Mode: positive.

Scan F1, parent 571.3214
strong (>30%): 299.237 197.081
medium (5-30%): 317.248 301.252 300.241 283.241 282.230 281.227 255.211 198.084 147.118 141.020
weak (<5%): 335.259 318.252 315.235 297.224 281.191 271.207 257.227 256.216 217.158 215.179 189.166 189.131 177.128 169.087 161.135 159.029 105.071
Unassigned. tR 274 s.

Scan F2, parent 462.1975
strong (>30%): 251.128 [C14H19O4+] 209.117 [C12H17O3+]
medium (5-30%): 252.132 210.121
Likely formula C20H28O11 ([M+NH4]+, ion C20H32NO11+). Estimated probability 0.99. tR 284 s.

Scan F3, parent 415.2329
strong (>30%): 221.190 [C15H25O+] 203.180 [C15H23+] 149.133 [C11H17+] 147.117 [C11H15+] 135.117 [C10H15+] 119.086 [C9H11+]
medium (5-30%): 381.314 239.200 [C15H27O2+] 222.193 205.197 204.182 175.146 173.131 161.133 [C12H17+] 159.117 [C12H15+] 157.102 [C12H13+] 145.102 [C11H13+] 141.018 [C6H5O4+] 137.097 136.120 133.101 [C10H13+] 131.086 [C10H11+] 127.113 [C8H15O+] 123.116 [C9H15+] 121.100 [C9H13+] 120.088 111.117 [C8H15+] 109.102 [C8H13+] 107.085 [C8H11+] 105.068 101.025 95.086 [C7H11+] 93.070 [C7H9+] 81.070 [C6H9+]
weak (<5%): 113.098 97.065 [C6H9O+]
The ion is C21H35O8+. Estimated probability 0.99. tR 296 s.

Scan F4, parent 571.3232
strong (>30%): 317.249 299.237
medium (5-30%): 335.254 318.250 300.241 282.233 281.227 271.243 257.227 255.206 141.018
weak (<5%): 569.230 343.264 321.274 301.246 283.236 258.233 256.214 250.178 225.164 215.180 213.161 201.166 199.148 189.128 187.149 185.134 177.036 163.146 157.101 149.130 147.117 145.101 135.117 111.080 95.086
No annotation. tR 300 s.

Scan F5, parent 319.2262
strong (>30%): 301.216 [C20H29O2+ (loss of H2O)] 283.206 [C20H27O+ (loss of 2 H2O)] 273.221 [C19H29O+ (loss of CH2O2)] 255.211 [C19H27+ (loss of CH2O2 + H2O)] 165.127 [C11H17O+] 147.117 [C11H15+] 121.102 [C9H13+] 109.102 [C8H13+]
medium (5-30%): 319.226 [precursor] 274.224 259.206 [C18H27O+ (loss of C2H4O2)] 256.214 227.181 215.180 [C16H23+] 213.164 [C16H21+] 203.144 [C14H19O+] 199.148 [C15H19+] 191.143 [C13H19O+] 185.133 [C14H17+] 177.128 [C12H17O+] 175.147 [C13H19+] 173.132 [C13H17+] 163.148 [C12H19+] 161.133 [C12H17+] 159.117 [C12H15+] 151.112 [C10H15O+] 149.133 [C11H17+] 145.102 [C11H13+] 139.112 [C9H15O+] 135.117 [C10H15+] 133.101 [C10H13+] 123.117 [C9H15+] 119.086 [C9H11+] 107.086 [C8H11+] 105.070 [C8H9+] 95.086 [C7H11+]
The ion is C20H31O3+. Estimated probability 1.00. tR 302 s.

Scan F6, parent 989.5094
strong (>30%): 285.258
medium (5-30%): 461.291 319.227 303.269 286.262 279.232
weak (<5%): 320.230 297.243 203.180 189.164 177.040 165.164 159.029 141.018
Not annotated. tR 305 s.

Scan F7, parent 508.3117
strong (>30%): 279.232 [C18H31O2+]
medium (5-30%): 337.235 301.252 [C21H33O+] 297.245 [C21H31N+•] 283.242 [C21H31+] 280.235 261.221 [C18H29O+] 243.211 [C18H27+] 223.170 [C14H23O2+] 185.119 173.134 [C13H17+] 171.101 [C9H15O3+] 163.150 155.106 [C9H15O2+] 149.133 [C11H17+] 141.018 [C6H5O4+] 139.112 [C9H15O+] 137.132 [C10H17+] 135.117 [C10H15+] 125.097 [C8H13O+] 123.116 [C9H15+] 121.101 [C9H13+] 109.102 97.101 [C7H13+] 95.085 [C7H11+] 81.070 [C6H9+]
weak (<5%): 262.224 209.151 191.143 [C13H19O+] 187.146 165.128 [C11H17O+] 163.113 [C11H15O+] 153.127 [C10H17O+] 147.118 [C11H15+] 107.085 105.070 [C8H9+]
Likely formula C24H42O10 ([M+NH4]+, ion C24H46NO10+). Estimated probability 0.97. tR 312 s.
Possible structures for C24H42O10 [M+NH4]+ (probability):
  12-Hydroxy-13-O-glucuronoside-octadec-9Z-enoate, CCCCCC(O)C(CC=CCCCCCCCC(=O)O)OC1OC(C(=O)O)C(O)C(O)C1O (10%)
  9-Hydroxy-10-O-glucuronoside-12Z-octadecenoate, CCCCCC=CCC(OC1OC(C(=O)O)C(O)C(O)C1O)C(O)CCCCCCCC(=O)O (8%)
  12-O-Glucuronoside-13-hydroxyoctadec-9Z-enoate, CCCCCC(OC1OC(C(=O)O)C(O)C(O)C1O)C(O)CC=CCCCCCCCC(=O)O (8%)
  10-Hydroxy-octadec-12Z-enoate-9-glucuronide, CCCCCC=CCC(O)C(CCCCCCCC(=O)O)OC1OC(C(=O)O)C(O)C(O)C1O (7%)
  something else (67%)

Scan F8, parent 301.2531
strong (>30%): 301.252 [precursor] 283.243 [C21H31+ (loss of H2O)] 201.163 175.148 [C13H19+] 173.133 [C13H17+] 161.133 [C12H17+] 159.116 [C12H15+] 149.132 [C11H17+] 147.117 [C11H15+] 145.102 [C11H13+] 135.117 [C10H15+] 133.102 [C10H13+] 107.086 [C8H11+]
medium (5-30%): 284.246 257.224 243.208 227.179 [C17H23+ (loss of C4H10O)] 215.180 [C16H23+ (loss of C5H10O)] 213.163 199.148 [C15H19+] 191.143 [C13H19O+] 189.164 [C14H21+] 187.148 [C14H19+] 185.133 [C14H17+] 163.148 [C12H19+] 162.136 137.097 [C9H13O+] 131.086 [C10H11+] 121.101 [C9H13+] 119.085 [C9H11+] 109.101 [C8H13+] 105.070 [C8H9+] 95.086 [C7H11+] 93.070 [C7H9+] 91.054 [C7H7+] 81.070 [C6H9+]
The ion is C21H33O+. Class: Steroids and steroid derivatives. Estimated probability 1.00. tR 314 s.

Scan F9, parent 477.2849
strong (>30%): 301.253 [C21H33O+] 283.243 [C21H31+]
medium (5-30%): 302.257 284.246 257.227 [C19H29+] 231.211 [C17H27+] 227.178 213.165 201.163 189.165 [C14H21+] 187.148 [C14H19+] 175.148 [C13H19+] 173.133 [C13H17+] 163.148 [C12H19+] 161.133 [C12H17+] 159.117 [C12H15+] 149.133 [C11H17+] 147.117 [C11H15+] 145.101 [C11H13+] 135.117 [C10H15+] 133.102 [C10H13+] 121.101 [C9H13+] 109.101 [C8H13+] 107.086 [C8H11+]
weak (<5%): 285.248 258.230 255.211 243.211 219.172 203.179 199.147 191.144 162.135 131.087 119.086 [C9H11+] 95.085
Best ion formula, uncertain: C27H41O7+. Estimated probability 0.72. tR 314 s.

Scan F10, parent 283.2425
strong (>30%): 283.242 [precursor] 173.132 [C13H17+]
medium (5-30%): 255.209 241.193 228.183 227.179 [C17H23+ (loss of C4H8)] 215.180 [C16H23+ (loss of C5H8)] 213.164 [C16H21+ (loss of C5H10)] 201.166 200.158 199.148 [C15H19+ (loss of C6H12)] 189.166 187.149 [C14H19+ (loss of C7H12)] 185.130 175.147 174.137 161.131 159.118 [C12H15+] 157.103 149.132 [C11H17+] 147.117 [C11H15+] 146.105 145.101 [C11H13+] 135.118 133.100 131.086 [C10H11+] 121.101 [C9H13+] 119.086 [C9H11+] 109.102 [C8H13+] 107.087 105.072 95.085 [C7H11+] 93.070 [C7H9+] 91.054 [C7H7+] 81.071 [C6H9+]
weak (<5%): 202.169
The ion is C21H31+. Estimated probability 0.95. tR 314 s.
Possible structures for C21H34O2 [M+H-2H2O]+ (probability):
  C=CC1CCC2C3C(O)CC4CC(O)CCC4(C)C3CCC12C (16%)
  C=CC1CCC2C3CCC4CC(O)CCC4(C)C3CC(O)C12C (9%)
  something else (75%)

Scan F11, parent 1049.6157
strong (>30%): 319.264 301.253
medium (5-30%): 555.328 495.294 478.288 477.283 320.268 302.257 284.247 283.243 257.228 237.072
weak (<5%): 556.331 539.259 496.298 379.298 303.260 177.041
Unassigned. tR 315 s.

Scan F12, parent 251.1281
strong (>30%): 209.117 [C12H17O3+ (loss of C2H2O)] 153.055 [C8H9O3+ (loss of C6H10O)] 139.039 [C7H7O3+] 135.044 [C8H7O2+]
medium (5-30%): 210.122 154.058 121.028 [C7H5O2+]
weak (<5%): 205.124 191.105 163.114 149.063 140.042 127.040 119.087 93.035
Likely formula C14H18O4 ([M+H]+, ion C14H19O4+). Estimated probability 0.79. tR 328 s.

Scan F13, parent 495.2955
strong (>30%): 301.253 [C21H33O+] 283.243 [C21H31+]
medium (5-30%): 438.197 437.194 302.256 284.246 257.226 [C19H29+] 213.161 201.166 187.150 175.147 173.134 165.130 161.134 159.115 149.133 [C11H17+] 147.118 [C11H15+] 135.117 [C10H15+] 109.102 [C8H13+]
weak (<5%): 319.219 285.250 255.214 243.211 241.197 217.193 189.165 179.144 163.146 148.122 145.102 141.018 136.122 133.102 123.118 121.100 95.084
The ion is C27H43O8+. Another ion of the same compound would help confirm this. Estimated probability 0.94. tR 335 s.

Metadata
Organism or sample type: Homo sapiens
Mass spectrometer: maXis
Study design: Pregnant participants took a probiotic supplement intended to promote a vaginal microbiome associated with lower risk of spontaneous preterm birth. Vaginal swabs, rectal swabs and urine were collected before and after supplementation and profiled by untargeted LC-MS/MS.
This injection: material: urine; method: C18 RP-UHPLC, positive, Bruker maXis Impact; clinical group: pregnant; treatment: after probiotic supplement
Dataset: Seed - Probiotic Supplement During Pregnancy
